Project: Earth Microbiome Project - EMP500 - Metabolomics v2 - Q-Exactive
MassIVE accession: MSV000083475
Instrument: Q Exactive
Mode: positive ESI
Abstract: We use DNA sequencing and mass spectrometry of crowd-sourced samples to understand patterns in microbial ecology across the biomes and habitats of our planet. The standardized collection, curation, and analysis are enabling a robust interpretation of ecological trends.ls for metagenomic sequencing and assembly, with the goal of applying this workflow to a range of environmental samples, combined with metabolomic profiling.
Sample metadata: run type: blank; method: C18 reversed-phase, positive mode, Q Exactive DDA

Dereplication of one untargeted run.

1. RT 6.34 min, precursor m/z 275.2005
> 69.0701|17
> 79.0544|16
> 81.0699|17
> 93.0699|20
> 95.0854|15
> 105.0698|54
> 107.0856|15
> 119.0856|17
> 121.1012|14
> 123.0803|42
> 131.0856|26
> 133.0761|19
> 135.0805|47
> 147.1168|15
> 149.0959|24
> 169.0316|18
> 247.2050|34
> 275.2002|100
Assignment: The ion is C18H27O2+. (p = 1.00).
Assigned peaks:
  69.0701 C5H9+
  79.0544 C6H7+
  81.0699 C6H9+
  93.0699 C7H9+
  95.0854 C7H11+
  105.0698 C8H9+
  107.0856 C8H11+
  119.0856 C9H11+
  121.1012 C9H13+
  123.0803 C8H11O+
  131.0856 C10H11+
  135.0805 C9H11O+
  147.1168 C11H15+
  149.0959 C10H13O+
  247.2050 C17H27O+ (loss of CO)
  275.2002 C18H27O2+ precursor

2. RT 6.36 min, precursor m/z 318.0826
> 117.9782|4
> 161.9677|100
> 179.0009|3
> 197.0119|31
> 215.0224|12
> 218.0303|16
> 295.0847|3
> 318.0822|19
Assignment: No confident match or formula.

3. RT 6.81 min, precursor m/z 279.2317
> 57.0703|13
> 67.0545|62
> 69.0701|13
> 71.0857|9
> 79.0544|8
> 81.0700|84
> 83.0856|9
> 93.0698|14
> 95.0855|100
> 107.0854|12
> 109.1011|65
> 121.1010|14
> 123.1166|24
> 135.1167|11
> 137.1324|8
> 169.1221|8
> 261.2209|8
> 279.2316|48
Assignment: The ion is C18H31O2+. Class: Fatty Acyls. (p = 1.00).
Assigned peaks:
  57.0703 C4H9+
  67.0545 C5H7+
  69.0701 C5H9+
  71.0857 C5H11+
  79.0544 C6H7+
  81.0700 C6H9+
  83.0856 C6H11+
  93.0698 C7H9+
  95.0855 C7H11+
  107.0854 C8H11+
  109.1011 C8H13+
  121.1010 C9H13+
  123.1166 C9H15+
  135.1167 C10H15+
  137.1324 C10H17+
  169.1221 C10H17O2+
  261.2209 C18H29O+ (loss of H2O)
  279.2316 C18H31O2+ precursor

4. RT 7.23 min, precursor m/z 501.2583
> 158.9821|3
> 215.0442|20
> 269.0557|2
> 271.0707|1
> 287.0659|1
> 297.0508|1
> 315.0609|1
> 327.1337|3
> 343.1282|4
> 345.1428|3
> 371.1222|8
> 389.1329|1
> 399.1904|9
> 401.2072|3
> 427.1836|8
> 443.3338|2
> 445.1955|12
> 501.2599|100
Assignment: Unknown.

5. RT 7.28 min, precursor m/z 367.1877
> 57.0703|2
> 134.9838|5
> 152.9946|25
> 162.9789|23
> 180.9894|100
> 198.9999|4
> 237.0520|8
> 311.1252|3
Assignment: Ion C16H32O7P+, likely [M+H]+ of C16H31O7P; structure open. Class: Organic phosphonic acids and derivatives. (p = 0.94).
Assigned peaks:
  134.9838 C3H4O4P+
  152.9946 C3H6O5P+
  162.9789 C4H4O5P+
  180.9894 C4H6O6P+
  198.9999 C4H8O7P+
  237.0520 C8H14O6P+
Structure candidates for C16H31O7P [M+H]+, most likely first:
  CCCCOC(=O)CC(C(=O)O)P(=O)(OCCCC)OCCCC (in silico), p=0.07
  CCCCOC(=O)CC(C(=O)OCCCC)P(=O)(OCC)OCC (in silico), p=0.05
  something else, p=0.88
